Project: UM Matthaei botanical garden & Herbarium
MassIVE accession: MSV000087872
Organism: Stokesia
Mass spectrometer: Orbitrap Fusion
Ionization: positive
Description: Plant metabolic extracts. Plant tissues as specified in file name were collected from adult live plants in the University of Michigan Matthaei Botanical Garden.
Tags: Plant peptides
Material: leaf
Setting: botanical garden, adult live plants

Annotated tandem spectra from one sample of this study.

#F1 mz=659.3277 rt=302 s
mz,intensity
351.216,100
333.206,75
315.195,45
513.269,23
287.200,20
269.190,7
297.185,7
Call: C32H51O14+; most likely C32H50O14 as [M+H]+. No structure assigned. Likely class: Prenol lipids.
Peaks: 269.190 = C19H25O+ | 287.200 = C19H27O2+ | 297.185 = C20H25O2+ | 315.195 = C20H27O3+ | 333.206 = C20H29O4+ | 351.216 = C20H31O5+ | 513.269 = C26H41O10+

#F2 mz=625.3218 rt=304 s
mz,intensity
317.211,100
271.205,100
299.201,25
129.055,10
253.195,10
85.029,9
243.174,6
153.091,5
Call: Composition C32H49O12+; not identified further. Likely class: Prenol lipids.
Peaks: 85.029 = C4H5O2+ | 129.055 = C6H9O3+ | 153.091 = C9H13O2+ | 243.174 = C17H23O+ | 253.195 = C19H25+ | 271.205 = C19H27O+ | 299.201 = C20H27O2+ | 317.211 = C20H29O3+

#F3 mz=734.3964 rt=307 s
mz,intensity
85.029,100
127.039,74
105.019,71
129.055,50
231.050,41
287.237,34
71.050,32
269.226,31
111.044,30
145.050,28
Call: C35H60NO15+; most likely C35H56O15 as [M+NH4]+. No structure assigned. Likely class: Prenol lipids.
Peaks: 71.050 = C4H7O+ | 85.029 = C4H5O2+ | 105.019 = C3H5O4+ | 111.044 = C6H7O2+ | 127.039 = C6H7O3+ | 129.055 = C6H9O3+ | 145.050 = C6H9O4+ | 231.050 = C9H11O7+ | 269.226 = C20H29+ | 287.237 = C20H31O+

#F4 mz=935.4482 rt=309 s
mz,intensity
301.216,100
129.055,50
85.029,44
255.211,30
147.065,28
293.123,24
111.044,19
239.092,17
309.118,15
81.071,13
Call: Composition C44H71O21+; not identified further. Likely class: Prenol lipids.
Peaks: 81.071 = C6H9+ | 85.029 = C4H5O2+ | 111.044 = C6H7O2+ | 129.055 = C6H9O3+ | 147.065 = C6H11O4+ | 239.092 = C12H15O5+ | 255.211 = C19H27+ | 293.123 = C12H21O8+ | 301.216 = C20H29O2+ | 309.118 = C12H21O9+

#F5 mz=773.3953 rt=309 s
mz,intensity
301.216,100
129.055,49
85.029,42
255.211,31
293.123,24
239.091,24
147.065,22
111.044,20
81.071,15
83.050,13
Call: C38H61O16+; most likely C38H60O16 as [M+H]+. No structure assigned. Likely class: Prenol lipids.
Peaks: 81.071 = C6H9+ | 83.050 = C5H7O+ | 85.029 = C4H5O2+ | 111.044 = C6H7O2+ | 129.055 = C6H9O3+ | 147.065 = C6H11O4+ | 239.091 = C12H15O5+ | 255.211 = C19H27+ | 293.123 = C12H21O8+ | 301.216 = C20H29O2+

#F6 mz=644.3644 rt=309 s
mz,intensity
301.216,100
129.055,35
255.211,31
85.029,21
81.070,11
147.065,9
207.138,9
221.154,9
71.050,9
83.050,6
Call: C32H54NO12+; most likely C32H50O12 as [M+NH4]+. No structure assigned. Likely class: Prenol lipids.
Peaks: 71.050 = C4H7O+ | 81.070 = C6H9+ | 83.050 = C5H7O+ | 85.029 = C4H5O2+ | 129.055 = C6H9O3+ | 147.065 = C6H11O4+ | 207.138 = C13H19O2+ | 221.154 = C14H21O2+ | 255.211 = C19H27+ | 301.216 = C20H29O2+

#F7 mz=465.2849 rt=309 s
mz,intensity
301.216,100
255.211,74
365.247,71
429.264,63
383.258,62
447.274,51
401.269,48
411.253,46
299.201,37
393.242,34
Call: Composition C26H41O7+; not identified further.
Peaks: 255.211 = C19H27+ | 299.201 = C20H27O2+ | 301.216 = C20H29O2+ | 365.247 = C25H33O2+ | 383.258 = C25H35O3+ (loss of CH6O4) | 393.242 = C26H33O3+ (loss of H8O4) | 401.269 = C25H37O4+ (loss of CH2O2 + H2O) | 411.253 = C26H35O4+ (loss of 3 H2O) | 429.264 = C26H37O5+ (loss of 2 H2O) | 447.274 = C26H39O6+ (loss of H2O)

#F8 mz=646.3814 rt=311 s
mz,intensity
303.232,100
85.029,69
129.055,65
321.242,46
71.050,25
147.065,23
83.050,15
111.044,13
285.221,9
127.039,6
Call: C32H56NO12+; most likely C32H52O12 as [M+NH4]+. No structure assigned.
Peaks: 71.050 = C4H7O+ | 83.050 = C5H7O+ | 85.029 = C4H5O2+ | 111.044 = C6H7O2+ | 127.039 = C6H7O3+ | 129.055 = C6H9O3+ | 147.065 = C6H11O4+ | 285.221 = C20H29O+ | 303.232 = C20H31O2+ | 321.242 = C20H33O3+

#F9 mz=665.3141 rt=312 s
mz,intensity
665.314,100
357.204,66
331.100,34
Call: Composition C32H50NaO13+; not identified further.
Peaks: 331.100 = C12H20NaO9+ | 357.204 = C20H30NaO4+ | 665.314 = precursor

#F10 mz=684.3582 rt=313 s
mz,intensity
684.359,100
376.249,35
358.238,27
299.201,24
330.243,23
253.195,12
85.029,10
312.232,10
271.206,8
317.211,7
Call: Composition C32H55NNaO13+; not identified further. Another ion of the same compound would help confirm this.
Peaks: 85.029 = C4H5O2+ | 253.195 = C19H25+ | 271.206 = C19H27O+ | 299.201 = C20H27O2+ | 312.232 = C21H30NO+ | 317.211 = C20H29O3+ | 330.243 = C21H32NO2+ | 358.238 = C22H32NO3+ | 376.249 = C22H34NO4+ | 684.359 = precursor

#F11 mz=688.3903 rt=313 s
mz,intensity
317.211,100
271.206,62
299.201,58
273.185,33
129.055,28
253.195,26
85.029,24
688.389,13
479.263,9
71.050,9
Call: C34H58NO13+; most likely C34H54O13 as [M+NH4]+. No structure assigned. Likely class: Prenol lipids.
Peaks: 71.050 = C4H7O+ | 85.029 = C4H5O2+ | 129.055 = C6H9O3+ | 253.195 = C19H25+ | 271.206 = C19H27O+ | 273.185 = C18H25O2+ | 299.201 = C20H27O2+ | 317.211 = C20H29O3+ | 479.263 = C26H39O8+ | 688.389 = precursor

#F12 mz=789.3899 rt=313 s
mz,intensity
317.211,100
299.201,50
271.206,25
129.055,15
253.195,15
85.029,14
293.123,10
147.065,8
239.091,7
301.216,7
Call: C38H61O17+; most likely C38H60O17 as [M+H]+. No structure assigned. Likely class: Prenol lipids.
Peaks: 85.029 = C4H5O2+ | 129.055 = C6H9O3+ | 147.065 = C6H11O4+ | 239.091 = C12H15O5+ | 253.195 = C19H25+ | 271.206 = C19H27O+ | 293.123 = C12H21O8+ | 299.201 = C20H27O2+ | 301.216 = C20H29O2+ | 317.211 = C20H29O3+

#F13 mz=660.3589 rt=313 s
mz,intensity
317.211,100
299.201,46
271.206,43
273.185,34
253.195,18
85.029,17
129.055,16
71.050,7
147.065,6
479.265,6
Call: C32H54NO13+; most likely C32H50O13 as [M+NH4]+. No structure assigned. Likely class: Prenol lipids.
Peaks: 71.050 = C4H7O+ | 85.029 = C4H5O2+ | 129.055 = C6H9O3+ | 147.065 = C6H11O4+ | 253.195 = C19H25+ | 271.206 = C19H27O+ | 273.185 = C18H25O2+ | 299.201 = C20H27O2+ | 317.211 = C20H29O3+ | 479.265 = C26H39O8+

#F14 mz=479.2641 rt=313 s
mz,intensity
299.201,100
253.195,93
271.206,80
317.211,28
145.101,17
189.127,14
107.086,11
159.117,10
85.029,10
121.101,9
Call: Composition C26H39O8+; not identified further. Likely class: Prenol lipids.
Peaks: 85.029 = C4H5O2+ | 107.086 = C8H11+ | 121.101 = C9H13+ | 145.101 = C11H13+ | 159.117 = C12H15+ | 189.127 = C13H17O+ | 253.195 = C19H25+ | 271.206 = C19H27O+ | 299.201 = C20H27O2+ | 317.211 = C20H29O3+

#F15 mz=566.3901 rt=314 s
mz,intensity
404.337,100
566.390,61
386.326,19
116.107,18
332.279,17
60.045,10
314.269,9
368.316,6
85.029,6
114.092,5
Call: C28H56NO10+; most likely C28H55NO10 as [M+H]+. No structure assigned.
Peaks: 60.045 = C2H6NO+ | 85.029 = C4H5O2+ | 114.092 = C6H12NO+ | 116.107 = C6H14NO+ | 314.269 = C18H36NO3+ | 332.279 = C18H38NO4+ | 368.316 = C22H42NO3+ | 386.326 = C22H44NO4+ | 404.337 = C22H46NO5+ | 566.390 = precursor

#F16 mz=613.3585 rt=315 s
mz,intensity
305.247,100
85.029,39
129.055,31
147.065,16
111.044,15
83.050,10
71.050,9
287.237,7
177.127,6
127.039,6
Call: Composition C32H53O11+; not identified further. Likely class: Prenol lipids.
Peaks: 71.050 = C4H7O+ | 83.050 = C5H7O+ | 85.029 = C4H5O2+ | 111.044 = C6H7O2+ | 127.039 = C6H7O3+ | 129.055 = C6H9O3+ | 147.065 = C6H11O4+ | 177.127 = C12H17O+ | 287.237 = C20H31O+ | 305.247 = C20H33O2+

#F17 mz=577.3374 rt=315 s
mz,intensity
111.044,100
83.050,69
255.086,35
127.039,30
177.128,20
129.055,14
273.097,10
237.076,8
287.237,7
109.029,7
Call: Composition C32H49O9+; not identified further.
Peaks: 83.050 = C5H7O+ | 109.029 = C6H5O2+ | 111.044 = C6H7O2+ | 127.039 = C6H7O3+ | 129.055 = C6H9O3+ | 177.128 = C12H17O+ | 237.076 = C12H13O5+ | 255.086 = C12H15O6+ | 273.097 = C12H17O7+ | 287.237 = C20H31O+

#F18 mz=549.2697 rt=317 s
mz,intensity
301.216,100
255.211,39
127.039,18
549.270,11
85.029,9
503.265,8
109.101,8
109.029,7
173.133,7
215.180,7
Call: Composition C29H41O10+; not identified further.
Peaks: 85.029 = C4H5O2+ | 109.029 = C6H5O2+ | 109.101 = C8H13+ | 127.039 = C6H7O3+ | 173.133 = C13H17+ | 215.180 = C16H23+ | 255.211 = C19H27+ | 301.216 = C20H29O2+ | 503.265 = C28H39O8+ (loss of CH2O2) | 549.270 = precursor

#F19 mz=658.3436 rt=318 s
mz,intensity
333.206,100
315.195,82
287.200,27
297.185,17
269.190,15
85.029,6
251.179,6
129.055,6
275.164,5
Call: C32H52NO13+; most likely C32H48O13 as [M+NH4]+. No structure assigned. Likely class: Prenol lipids.
Peaks: 85.029 = C4H5O2+ | 129.055 = C6H9O3+ | 251.179 = C19H23+ | 269.190 = C19H25O+ | 275.164 = C17H23O3+ | 287.200 = C19H27O2+ | 297.185 = C20H25O2+ | 315.195 = C20H27O3+ | 333.206 = C20H29O4+

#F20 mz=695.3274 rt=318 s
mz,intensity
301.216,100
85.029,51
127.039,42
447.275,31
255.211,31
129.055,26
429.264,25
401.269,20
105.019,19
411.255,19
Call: Composition C35H51O14+; not identified further. Likely class: Prenol lipids.
Peaks: 85.029 = C4H5O2+ | 105.019 = C3H5O4+ | 127.039 = C6H7O3+ | 129.055 = C6H9O3+ | 255.211 = C19H27+ | 301.216 = C20H29O2+ | 401.269 = C25H37O4+ | 411.255 = C26H35O4+ | 429.264 = C26H37O5+ | 447.275 = C26H39O6+

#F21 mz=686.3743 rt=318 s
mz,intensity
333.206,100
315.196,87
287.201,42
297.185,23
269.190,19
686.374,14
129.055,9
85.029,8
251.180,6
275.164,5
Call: C34H56NO13+; most likely C34H52O13 as [M+NH4]+. No structure assigned.
Peaks: 85.029 = C4H5O2+ | 129.055 = C6H9O3+ | 251.180 = C19H23+ | 269.190 = C19H25O+ | 275.164 = C17H23O3+ | 287.201 = C19H27O2+ | 297.185 = C20H25O2+ | 315.196 = C20H27O3+ | 333.206 = C20H29O4+ | 686.374 = precursor

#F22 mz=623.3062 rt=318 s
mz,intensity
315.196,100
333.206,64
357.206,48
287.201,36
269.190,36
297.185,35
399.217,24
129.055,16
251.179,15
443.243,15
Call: Composition C32H47O12+; not identified further. Likely class: Prenol lipids.
Peaks: 129.055 = C6H9O3+ | 251.179 = C19H23+ | 269.190 = C19H25O+ | 287.201 = C19H27O2+ | 297.185 = C20H25O2+ | 315.196 = C20H27O3+ | 333.206 = C20H29O4+ | 357.206 = C22H29O4+ | 399.217 = C24H31O5+ | 443.243 = C26H35O6+

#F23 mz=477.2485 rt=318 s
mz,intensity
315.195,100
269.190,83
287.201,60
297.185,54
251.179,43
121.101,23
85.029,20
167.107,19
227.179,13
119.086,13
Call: Composition C26H37O8+; not identified further.
Peaks: 85.029 = C4H5O2+ | 119.086 = C9H11+ | 121.101 = C9H13+ | 167.107 = C10H15O2+ | 227.179 = C17H23+ | 251.179 = C19H23+ | 269.190 = C19H25O+ | 287.201 = C19H27O2+ | 297.185 = C20H25O2+ | 315.195 = C20H27O3+

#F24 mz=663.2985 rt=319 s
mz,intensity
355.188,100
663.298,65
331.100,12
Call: C32H48NaO13+; most likely C32H48O13 as [M+Na]+. No structure assigned. Likely class: Prenol lipids.
Peaks: 331.100 = C12H20NaO9+ | 355.188 = C20H28NaO4+ | 663.298 = precursor

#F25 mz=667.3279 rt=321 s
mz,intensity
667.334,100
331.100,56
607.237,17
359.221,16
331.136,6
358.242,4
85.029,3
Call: C32H52NaO13+; most likely C32H52O13 as [M+Na]+. No structure assigned. Likely class: Prenol lipids.
Peaks: 85.029 = C4H5O2+ | 331.100 = C12H20NaO9+ | 331.136 = C13H24NaO8+ | 667.334 = precursor

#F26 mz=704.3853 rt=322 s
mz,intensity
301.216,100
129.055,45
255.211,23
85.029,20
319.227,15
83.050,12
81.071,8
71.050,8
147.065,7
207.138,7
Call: C34H58NO14+; most likely C34H54O14 as [M+NH4]+. No structure assigned. Likely class: Prenol lipids.
Peaks: 71.050 = C4H7O+ | 81.071 = C6H9+ | 83.050 = C5H7O+ | 85.029 = C4H5O2+ | 129.055 = C6H9O3+ | 147.065 = C6H11O4+ | 207.138 = C13H19O2+ | 255.211 = C19H27+ | 301.216 = C20H29O2+ | 319.227 = C20H31O3+

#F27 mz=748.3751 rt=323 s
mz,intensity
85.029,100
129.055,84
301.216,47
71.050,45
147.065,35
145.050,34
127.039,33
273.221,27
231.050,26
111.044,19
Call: C35H58NO16+; most likely C35H54O16 as [M+NH4]+. No structure assigned. Likely class: Prenol lipids.
Peaks: 71.050 = C4H7O+ | 85.029 = C4H5O2+ | 111.044 = C6H7O2+ | 127.039 = C6H7O3+ | 129.055 = C6H9O3+ | 145.050 = C6H9O4+ | 147.065 = C6H11O4+ | 231.050 = C9H11O7+ | 273.221 = C19H29O+ | 301.216 = C20H29O2+

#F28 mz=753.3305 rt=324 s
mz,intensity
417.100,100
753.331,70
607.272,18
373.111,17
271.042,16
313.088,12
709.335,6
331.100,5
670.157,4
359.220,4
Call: C35H54NaO16+; most likely C35H54O16 as [M+Na]+. No structure assigned. Likely class: Prenol lipids.
Peaks: 271.042 = C9H12NaO8+ | 331.100 = C12H20NaO9+ | 373.111 = C14H22NaO10+ | 417.100 = C15H22NaO12+ | 607.272 = C29H44NaO12+ | 753.331 = precursor

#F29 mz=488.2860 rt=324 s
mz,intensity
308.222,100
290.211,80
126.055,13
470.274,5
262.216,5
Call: Composition C24H42NO9+; not identified further.
Peaks: 126.055 = C6H8NO2+ | 262.216 = C17H28NO+ | 290.211 = C18H28NO2+ | 308.222 = C18H30NO3+ | 470.274 = C24H40NO8+ (loss of H2O)

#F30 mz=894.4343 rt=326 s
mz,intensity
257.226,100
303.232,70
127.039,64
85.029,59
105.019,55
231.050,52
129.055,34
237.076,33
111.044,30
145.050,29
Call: C41H68NO20+; most likely C41H64O20 as [M+NH4]+. No structure assigned.
Peaks: 85.029 = C4H5O2+ | 105.019 = C3H5O4+ | 111.044 = C6H7O2+ | 127.039 = C6H7O3+ | 129.055 = C6H9O3+ | 145.050 = C6H9O4+ | 231.050 = C9H11O7+ | 237.076 = C12H13O5+ | 257.226 = C19H29+ | 303.232 = C20H31O2+

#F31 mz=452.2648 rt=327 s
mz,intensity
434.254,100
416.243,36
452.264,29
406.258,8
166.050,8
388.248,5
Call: C24H38NO7+; most likely C24H37NO7 as [M+H]+. No structure assigned.
Peaks: 166.050 = C8H8NO3+ | 388.248 = C23H34NO4+ (loss of CH2O2 + H2O) | 406.258 = C23H36NO5+ (loss of CH2O2) | 416.243 = C24H34NO5+ (loss of 2 H2O) | 434.254 = C24H36NO6+ (loss of H2O) | 452.264 = precursor

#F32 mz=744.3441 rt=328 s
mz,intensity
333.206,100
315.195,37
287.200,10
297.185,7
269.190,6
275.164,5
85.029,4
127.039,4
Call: C35H54NO16+; most likely C35H50O16 as [M+NH4]+. No structure assigned. Likely class: Prenol lipids.
Peaks: 85.029 = C4H5O2+ | 127.039 = C6H7O3+ | 269.190 = C19H25O+ | 275.164 = C17H23O3+ | 287.200 = C19H27O2+ | 297.185 = C20H25O2+ | 315.195 = C20H27O3+ | 333.206 = C20H29O4+

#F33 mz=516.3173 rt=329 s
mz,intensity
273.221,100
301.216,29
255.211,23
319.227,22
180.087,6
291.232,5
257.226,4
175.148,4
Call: C26H46NO9+; most likely C26H42O9 as [M+NH4]+. No structure assigned. Likely class: Prenol lipids.
Peaks: 175.148 = C13H19+ | 180.087 = C6H14NO5+ | 255.211 = C19H27+ | 257.226 = C19H29+ | 273.221 = C19H29O+ | 291.232 = C19H31O2+ | 319.227 = C20H31O3+

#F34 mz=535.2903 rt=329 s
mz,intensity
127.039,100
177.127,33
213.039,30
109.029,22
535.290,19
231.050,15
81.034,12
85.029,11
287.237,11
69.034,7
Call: Ion formula probably C29H43O9+.
Peaks: 69.034 = C4H5O+ | 81.034 = C5H5O+ | 85.029 = C4H5O2+ | 109.029 = C6H5O2+ | 127.039 = C6H7O3+ | 177.127 = C12H17O+ | 213.039 = C9H9O6+ | 231.050 = C9H11O7+ | 287.237 = C20H31O+ | 535.290 = precursor

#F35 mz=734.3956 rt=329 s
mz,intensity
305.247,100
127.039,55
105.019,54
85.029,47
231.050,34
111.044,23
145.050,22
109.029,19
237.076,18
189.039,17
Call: C35H60NO15+; most likely C35H56O15 as [M+NH4]+. No structure assigned. Likely class: Prenol lipids.
Peaks: 85.029 = C4H5O2+ | 105.019 = C3H5O4+ | 109.029 = C6H5O2+ | 111.044 = C6H7O2+ | 127.039 = C6H7O3+ | 145.050 = C6H9O4+ | 189.039 = C7H9O6+ | 231.050 = C9H11O7+ | 237.076 = C12H13O5+ | 305.247 = C20H33O2+

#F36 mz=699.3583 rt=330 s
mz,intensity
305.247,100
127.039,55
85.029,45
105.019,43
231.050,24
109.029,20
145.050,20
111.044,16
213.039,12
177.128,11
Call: C35H55O14+; most likely C35H54O14 as [M+H]+. No structure assigned. Likely class: Prenol lipids.
Peaks: 85.029 = C4H5O2+ | 105.019 = C3H5O4+ | 109.029 = C6H5O2+ | 111.044 = C6H7O2+ | 127.039 = C6H7O3+ | 145.050 = C6H9O4+ | 177.128 = C12H17O+ | 213.039 = C9H9O6+ | 231.050 = C9H11O7+ | 305.247 = C20H33O2+

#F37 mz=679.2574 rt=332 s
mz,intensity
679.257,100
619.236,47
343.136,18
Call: C31H44NaO15+; most likely C31H44O15 as [M+Na]+. No structure assigned.
Peaks: 343.136 = C14H24NaO8+ | 619.236 = C29H40NaO13+ (loss of C2H4O2) | 679.257 = precursor
Chance of each structure for C31H44O15 [M+Na]+: COC(=O)C(C)C1CC2OC(=O)C(OC(=O)CC(C)C(C)(C)OC(C)=O)C3C4(C(=O)OC)OCC23C(C(O)C4O)C1(C)CC(=O)O (in silico), p=0.15 | other, p=0.85

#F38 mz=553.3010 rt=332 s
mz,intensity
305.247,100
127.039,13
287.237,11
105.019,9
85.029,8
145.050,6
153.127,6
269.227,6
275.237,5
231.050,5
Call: C29H45O10+; most likely C29H44O10 as [M+H]+. No structure assigned. Likely class: Prenol lipids.
Peaks: 85.029 = C4H5O2+ | 105.019 = C3H5O4+ | 127.039 = C6H7O3+ | 145.050 = C6H9O4+ | 153.127 = C10H17O+ | 231.050 = C9H11O7+ | 269.227 = C20H29+ | 275.237 = C19H31O+ | 287.237 = C20H31O+ | 305.247 = C20H33O2+
